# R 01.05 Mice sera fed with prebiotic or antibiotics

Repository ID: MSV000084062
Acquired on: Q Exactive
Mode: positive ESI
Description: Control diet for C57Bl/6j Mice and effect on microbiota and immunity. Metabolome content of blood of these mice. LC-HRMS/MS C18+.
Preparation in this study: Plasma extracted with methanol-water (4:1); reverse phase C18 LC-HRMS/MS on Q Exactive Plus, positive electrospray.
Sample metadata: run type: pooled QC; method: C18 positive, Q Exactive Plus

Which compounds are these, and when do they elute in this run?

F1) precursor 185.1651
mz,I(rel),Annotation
58.0660,369,C3H8N+
84.9605,154,
112.0761,626,C6H10NO+ loss of C4H11N
114.9566,175,
115.9644,117,
116.9722,236,
123.1171,520,C9H15+ loss of CH6N2O
132.9671,120,
168.1387,117,C10H18NO+ loss of NH3
185.1651,999,precursor
Call: Composition C10H21N2O+; not identified further. Confidence 0.95. RT 1.34 min.

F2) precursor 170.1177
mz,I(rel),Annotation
55.0551,999,C4H7+
79.0549,443,C6H7+ loss of C3H9NO2
83.0861,580,C6H11+ loss of C3H5NO2
97.0080,317,
97.1017,671,C7H13+ loss of C2H3NO2
107.0857,584,C8H11+ loss of CH5NO2
124.1122,304,C8H14N+ loss of CH2O2
125.0962,597,C8H13O+ loss of CH3NO
128.9509,409,
170.1173,416,precursor
Call: Composition C9H16NO2+; not identified further. Confidence 0.99. RT 5.10 min.

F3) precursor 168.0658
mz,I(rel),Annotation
94.0658,69,C6H8N+ loss of C2H2O3
122.0603,51,C7H8NO+ loss of CH2O2
126.0303,46,
141.0406,108,
150.0552,999,C8H8NO2+ loss of H2O
168.0657,103,precursor
Call: Likely formula C8H9NO3 ([M+H]+, ion C8H10NO3+). Confidence 1.00. RT 1.18 min.
Candidates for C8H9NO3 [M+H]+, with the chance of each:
  Pyridoxal, Cc1ncc(CO)c(C=O)c1O (0.42)
  other (0.58)

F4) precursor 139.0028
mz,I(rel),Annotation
55.0188,110,C3H3O+ loss of C3O3
68.9979,999,C3HO2+ loss of C3H2O2
83.0499,40,
111.0082,315,C5H3O3+ loss of CO
116.9666,47,
121.0403,55,
129.0179,37,
Call: Composition C6H3O4+; not identified further. Confidence 0.97. RT 1.45 min.
Candidates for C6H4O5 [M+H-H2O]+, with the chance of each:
  4-hydroxy-6-oxopyran-3-carboxylic acid, O=C(O)c1coc(=O)cc1O (0.11)
  4-hydroxy-6-oxopyran-2-carboxylic acid, O=C(O)c1cc(O)cc(=O)o1 (0.10)
  2-hydroxy-6-oxopyran-4-carboxylic acid, O=C(O)c1cc(O)oc(=O)c1 (0.08)
  other (0.71)

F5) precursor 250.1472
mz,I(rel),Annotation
55.0551,172,C4H7+
60.0452,50,C2H6NO+
69.0706,999,C5H9+
88.0397,63,C3H6NO2+
94.0656,68,C6H8N+
111.1174,221,C8H15+
129.1275,102,C8H17O+
146.0598,143,
174.0549,95,
233.1204,109,C11H21O3S+ loss of NH3
Call: Tentative composition C11H24NO3S+. Confidence 0.59. RT 5.22 min.

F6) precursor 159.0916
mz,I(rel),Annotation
55.9351,33,
115.0546,51,C9H7+ loss of CH4N2
117.0576,41,
118.0653,33,C8H8N+ loss of C2H3N
130.0653,145,C9H8N+ loss of CH3N
132.0808,672,C9H10N+ loss of HCN
142.0651,110,C10H8N+ loss of NH3
159.0916,999,precursor
Call: Likely formula C10H10N2 ([M+H]+, ion C10H11N2+). Confidence 0.81. RT 4.60 min.
Candidates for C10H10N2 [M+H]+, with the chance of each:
  1,2,3,4-tetrahydropyrrolo[2,3-b]indole, c1ccc2c3c([nH]c2c1)NCC3 (0.15)
  other (0.85)

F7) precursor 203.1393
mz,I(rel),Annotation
60.0817,200,C3H10N+
85.0291,999,C4H5O2+
100.0762,38,
145.0497,97,
Call: Composition C9H19N2O3+; not identified further. Confidence 1.00. RT 1.17 min.
Candidates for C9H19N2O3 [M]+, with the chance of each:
  3-acetamido-4-(trimethylazaniumyl)butanoate, CC(=O)NC(CC(=O)O)C[N+](C)(C)C (0.07)
  (2-acetyloxy-4-amino-4-oxobutyl)-trimethylazanium, CC(=O)OC(CC(N)=O)C[N+](C)(C)C (0.04)
  other (0.89)

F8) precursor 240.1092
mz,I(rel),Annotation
154.0724,128,C5H8N5O+ loss of C4H6O2
165.0648,913,C6H7N5O+•
166.0725,210,C6H8N5O+ (*C1=Nc2c(O)nc(=N)[nH]c2NC1)
168.0881,575,C6H10N5O+ loss of C3H4O2
179.0807,235,C7H9N5O+•
180.0881,190,C7H10N5O+ loss of C2H4O2
196.0833,904,C7H10N5O2+ loss of C2H4O
222.0988,382,C9H12N5O2+ loss of H2O
223.0689,121,
240.1111,999,precursor
Call: [M+H]+, C9H13N5O3, CC(O)C(O)C1=Nc2c(O)nc(=N)[nH]c2NC1, Dihydrobiopterin [level 2]. Compound class: Organoheterocyclic compounds / Pteridines and derivatives. RT 1.36 min.
